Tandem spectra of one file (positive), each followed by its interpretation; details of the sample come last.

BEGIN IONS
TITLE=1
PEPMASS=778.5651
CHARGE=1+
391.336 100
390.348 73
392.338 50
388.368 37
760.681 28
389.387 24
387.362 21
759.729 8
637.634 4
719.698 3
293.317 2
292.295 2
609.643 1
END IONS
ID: No annotation. It comes off at 56.0 min.

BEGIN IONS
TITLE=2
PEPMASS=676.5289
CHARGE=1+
313.274 100 C19H37O3+
266.285 29 C18H36N+
257.248 13 C16H33O2+
364.262 13 C18H39NO4P+
95.085 12 C7H11+
109.101 8 C8H13+
285.243 6 C17H33O3+
123.117 4 C9H15+
239.237 4 C16H31O+
97.101 4
284.295 2
103.075 2
137.133 2
294.317 1
111.117 1
END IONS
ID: Ion C37H75NO7P+, likely [M+H]+ of C37H74NO7P; structure open. It comes off at 57.5 min.

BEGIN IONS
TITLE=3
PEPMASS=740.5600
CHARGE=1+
363.290 100 C23H39O3+
377.306 74 C24H41O3+
378.277 20 C19H41NO4P+
95.085 13 C7H11+
364.262 13 C18H39NO4P+
280.300 12 C19H38N+
266.285 9 C18H36N+
109.101 8 C8H13+
146.982 8
121.101 8 C9H13+
93.070 8 C7H9+
107.086 7 C8H11+
135.117 6 C10H15+
681.484 4 C39H70O7P+
279.269 4
123.117 4
133.101 3
163.148 3
131.086 3
149.133 2
173.132 2
105.070 2
END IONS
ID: Composition C42H79NO7P+; not identified further. It comes off at 58.1 min.

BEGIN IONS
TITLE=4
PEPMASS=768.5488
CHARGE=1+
627.533 100 C39H72NaO4+
605.552 95 C39H73O4+
164.009 89 C2H8NNaO4P+
120.966 46
184.074 29
709.516 21
725.510 21 C39H75NaO8P+
146.982 12 C2H5NaO4P+
563.542 11 C37H71O3+
441.238 8 C21H39NaO6P+
768.552 5 C41H80NNaO8P+ (precursor)
585.525 5
145.998 4 C2H6NNaO3P+
645.544 4 C39H74NaO5+
443.254 4
461.265 3
265.253 3
341.306 3
95.085 3
109.101 2
97.101 2
267.268 2
END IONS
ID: Composition C41H80NNaO8P+; not identified further. Class: Glycerophospholipids. It comes off at 59.0 min.

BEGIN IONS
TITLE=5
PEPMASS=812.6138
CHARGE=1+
184.074 100
146.982 69 C2H5NaO4P+
628.537 67
752.529 40
606.555 29
629.540 26
753.534 18
207.999 15 C3H8NNaO6P+
627.533 13
812.610 12 C44H88NNaO8P+ (precursor)
607.559 11
605.552 10 C39H73O4+
185.077 6
147.986 4
751.524 3
468.258 2
125.000 2
467.254 2
148.986 2
120.966 1
END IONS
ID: Ion C44H88NNaO8P+; neutral C44H88NO8P, RDBE 2; structure open. It comes off at 59.5 min.

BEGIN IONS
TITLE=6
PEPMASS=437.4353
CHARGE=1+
437.436 100 C29H57O2+ (precursor)
383.389 60 C25H51O2+
95.085 10 C7H11+
97.101 9 C7H13+
109.101 9 C8H13+
123.117 6 C9H15+
111.117 6 C8H15+
365.379 4 C25H49O+
137.133 3 C10H17+
139.112 3 C9H15O+
149.133 3 C11H17+
363.363 3 C25H47O+
153.128 3 C10H17O+
135.117 3 C10H15+
167.143 2 C11H19O+
163.149 2 C12H19+
125.133 2
125.096 2
103.075 2
347.368 2
121.101 2
181.159 2
END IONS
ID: Best ion formula, uncertain: C29H57O2+. This ion alone may not settle the call. It comes off at 59.7 min.

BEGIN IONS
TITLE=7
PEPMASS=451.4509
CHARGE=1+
451.452 100 C30H59O2+ (precursor)
397.405 57 C26H53O2+
95.085 12 C7H11+
97.101 9 C7H13+
109.101 8 C8H13+
123.117 6 C9H15+
111.117 6 C8H15+
137.133 4 C10H17+
139.112 3 C9H15O+
149.133 3 C11H17+
379.394 3 C26H51O+
135.117 3 C10H15+
377.379 3 C26H49O+
153.128 3 C10H17O+
167.143 3 C11H19O+
163.148 3 C12H19+
103.075 2 C5H11O2+
125.133 2 C9H17+
125.096 2
121.101 2
177.164 2
181.159 2
END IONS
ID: Best ion formula, uncertain: C30H59O2+. This ion alone may not settle the call. It comes off at 61.2 min.

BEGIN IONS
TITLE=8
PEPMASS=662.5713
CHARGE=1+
341.306 100 C21H41O3+
203.180 22 C15H23+
287.237 16 C20H31O+
269.227 15 C20H29+
95.085 13 C7H11+
361.274 13 C23H37O3+
133.102 10 C10H13+
119.086 9 C9H11+
121.101 8 C9H13+
109.101 8 C8H13+
105.070 7 C8H9+
91.054 7 C7H7+
171.117 6 C13H15+
131.086 6 C10H11+
285.280 6 C18H37O2+
147.117 6 C11H15+
189.164 6 C14H21+
145.101 5 C11H13+
161.133 5 C12H17+
123.117 5 C9H15+
107.086 5 C8H11+
97.101 5 C7H13+
END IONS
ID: C41H72O5, seen as [M+NH4]+: DG 18:0_20:4. Double-bond positions are not determined. It comes off at 61.7 min.

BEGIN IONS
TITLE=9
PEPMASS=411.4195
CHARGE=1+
103.075 100 C5H11O2+
97.101 73 C7H13+
95.085 66 C7H11+
135.117 57 C10H15+
121.101 54 C9H13+
149.133 52 C11H17+
117.091 45 C6H13O2+
139.112 44 C9H15O+
109.101 40 C8H13+
107.086 40 C8H11+
125.096 38 C8H13O+
97.065 32 C6H9O+
163.148 31 C12H19+
93.070 30 C7H9+
153.128 28 C10H17O+
111.117 26 C8H15+
111.080 24 C7H11O+
123.117 20 C9H15+
101.060 19 C5H9O2+
131.107 19 C7H15O2+
167.143 19 C11H19O+
177.164 18 C13H21+
END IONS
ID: Ion C27H55O2+, likely [M+H]+ of C27H54O2; structure open. It comes off at 62.6 min.
Structure candidates for C27H54O2 [M+H]+, most likely first: 0.33 Methyl hexacosanoate, CCCCCCCCCCCCCCCCCCCCCCCCCC(=O)OC | 0.03 3-methylbutyl docosanoate, CCCCCCCCCCCCCCCCCCCCCC(=O)OCCC(C)C | 0.64 not listed

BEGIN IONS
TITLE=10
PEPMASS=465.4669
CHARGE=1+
465.468 100 C31H61O2+ (precursor)
411.421 72 C27H55O2+
95.085 22 C7H11+
109.101 18 C8H13+
97.101 17 C7H13+
123.117 11 C9H15+
111.117 10 C8H15+
139.112 6 C9H15O+
149.133 6 C11H17+
137.133 6 C10H17+
153.128 5 C10H17O+
135.117 5 C10H15+
391.395 5 C27H51O+
103.075 5 C5H11O2+
163.149 5 C12H19+
167.143 4 C11H19O+
121.102 4 C9H13+
125.096 4 C8H13O+
125.133 4 C9H17+
181.159 4 C12H21O+
177.164 3 C13H21+
271.263 3
END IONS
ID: Best ion formula, uncertain: C31H61O2+. This ion alone may not settle the call. It comes off at 62.7 min.

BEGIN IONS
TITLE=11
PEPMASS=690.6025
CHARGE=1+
341.306 100 C21H41O3+
389.306 65 C25H41O3+
184.074 55
315.269 36 C22H35O+
297.258 15 C22H33+
95.085 14 C7H11+
203.180 12 C15H23+
109.101 11 C8H13+
121.101 11 C9H13+
655.567 10 C43H75O4+
217.195 9 C16H25+
133.101 8 C10H13+
97.101 7 C7H13+
105.070 7 C8H9+
119.086 7 C9H11+
145.101 6 C11H13+
135.117 6 C10H15+
123.117 6 C9H15+
107.086 5 C8H11+
215.181 5 C16H23+
285.280 5 C18H37O2+
189.164 4 C14H21+
END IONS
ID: Level 3: DG 18:0_22:4 | C43H76O5 | [M+NH4]+. It comes off at 63.3 min.

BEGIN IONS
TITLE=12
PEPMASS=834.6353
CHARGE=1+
361.274 100 C23H37O3+
474.372 50 C26H53NO4P+
376.395 32 C26H50N+
184.074 28 C5H15NO4P+
203.180 21 C15H23+
119.086 16 C9H11+
133.101 12 C10H13+
129.055 12 C6H9O3+
105.070 11 C8H9+
95.085 10 C7H11+
121.101 10 C9H13+
91.054 10 C7H7+
93.070 9 C7H9+
269.227 9 C20H29+
107.086 8 C8H11+
131.086 7 C10H11+
147.117 7 C11H15+
157.102 6 C12H13+
171.117 6 C13H15+
117.070 5 C9H9+
161.133 5 C12H17+
135.117 5 C10H15+
END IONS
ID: Composition C49H89NO7P+; not identified further. It comes off at 63.4 min.

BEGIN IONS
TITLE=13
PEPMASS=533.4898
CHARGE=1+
533.491 100 C33H66NaO3+ (precursor)
109.101 7 C8H13+
123.118 7 C9H15+
95.085 5 C7H11+
121.101 5 C9H13+
137.132 4 C10H17+
344.004 4
134.917 4
94.992 3
194.850 3
211.951 3
END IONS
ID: Composition C33H66NaO3+; not identified further. This ion alone may not settle the call. It comes off at 64.9 min.

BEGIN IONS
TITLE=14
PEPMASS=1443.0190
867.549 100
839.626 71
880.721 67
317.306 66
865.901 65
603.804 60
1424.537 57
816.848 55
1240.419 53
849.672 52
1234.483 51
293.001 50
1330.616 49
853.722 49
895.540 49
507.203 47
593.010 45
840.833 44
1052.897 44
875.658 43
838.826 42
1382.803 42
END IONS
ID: Not annotated. It comes off at 66.4 min.

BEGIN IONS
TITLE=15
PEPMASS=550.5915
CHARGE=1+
550.592 100 C37H76NO+ (precursor)
296.332 21 C20H42N+
294.316 21 C20H40N+
532.582 12 C37H74N+
300.327 2 C19H42NO+
298.311 2 C19H40NO+
282.316 1 C19H40N+
280.300 1 C19H38N+
533.585 1
END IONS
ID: Composition C37H76NO+; not identified further. It comes off at 66.8 min.

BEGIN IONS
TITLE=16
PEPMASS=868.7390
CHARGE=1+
523.473 100 C33H63O4+
595.474 26 C39H63O4+
623.505 25 C41H67O4+
95.085 21 C7H11+
109.101 15 C8H13+
184.074 15
211.206 12 C14H27O+
131.086 10 C10H11+
123.117 9 C9H15+
239.237 9 C16H31O+
91.054 8 C7H7+
119.086 7 C9H11+
285.243 7 C17H33O3+
313.275 7 C19H37O3+
145.102 6 C11H13+
133.102 6 C10H13+
311.237 6 C22H31O+
293.227 6 C22H29+
117.070 6 C9H9+
97.101 6 C7H13+
105.070 5 C8H9+
171.117 5 C13H15+
END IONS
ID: triacylglycerol; TG 52:6; C55H94O6; [M+NH4]+. It comes off at 69.2 min.

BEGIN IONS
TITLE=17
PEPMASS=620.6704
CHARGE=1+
620.671 100 C42H86NO+ (precursor)
340.358 17 C22H46NO+
312.327 12 C20H42NO+
284.296 9 C18H38NO+
341.361 2
313.330 2
326.343 1 C21H44NO+
368.389 1
602.662 1
322.348 1
END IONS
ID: Best ion formula, uncertain: C42H86NO+. It comes off at 69.4 min.
Structure candidates for C42H85NO [M+H]+, most likely first: 0.30 N-icosyldocosanamide, CCCCCCCCCCCCCCCCCCCCCC(=O)NCCCCCCCCCCCCCCCCCCCC | 0.12 N-docosylicosanamide, CCCCCCCCCCCCCCCCCCCCCCNC(=O)CCCCCCCCCCCCCCCCCCC | 0.06 N-tetracosyloctadecanamide, CCCCCCCCCCCCCCCCCCCCCCCCNC(=O)CCCCCCCCCCCCCCCCC | 0.52 not listed

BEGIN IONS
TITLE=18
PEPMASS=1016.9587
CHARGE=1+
717.676 100 C47H89O4+
605.551 44 C39H73O4+
715.661 35 C47H87O4+
689.645 31 C45H85O4+
631.566 25 C41H75O4+
95.085 19 C7H11+
603.535 18 C39H71O4+
265.253 17 C18H33O+
109.101 16 C8H13+
633.583 15 C41H77O4+
97.101 11 C7H13+
687.629 10 C45H83O4+
377.378 9 C26H49O+
135.117 8 C10H15+
123.117 8 C9H15+
111.117 8 C8H15+
121.101 8 C9H13+
743.691 8 C49H91O4+
661.615 5 C43H81O4+
247.242 5 C18H31+
149.133 5 C11H17+
137.133 5 C10H17+
END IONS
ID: triacylglycerol; TG 62:2; C65H122O6; [M+NH4]+. It comes off at 74.1 min.

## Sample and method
Sample origin: Homo sapiens
MS platform: LTQ Orbitrap Velos
Preparation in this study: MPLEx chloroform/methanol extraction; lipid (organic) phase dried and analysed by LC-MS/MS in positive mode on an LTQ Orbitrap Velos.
Sample: time: 12 hours; material: Calu-3 2B4 cells; treatment: mock infection; method: lipidomics, positive mode
Data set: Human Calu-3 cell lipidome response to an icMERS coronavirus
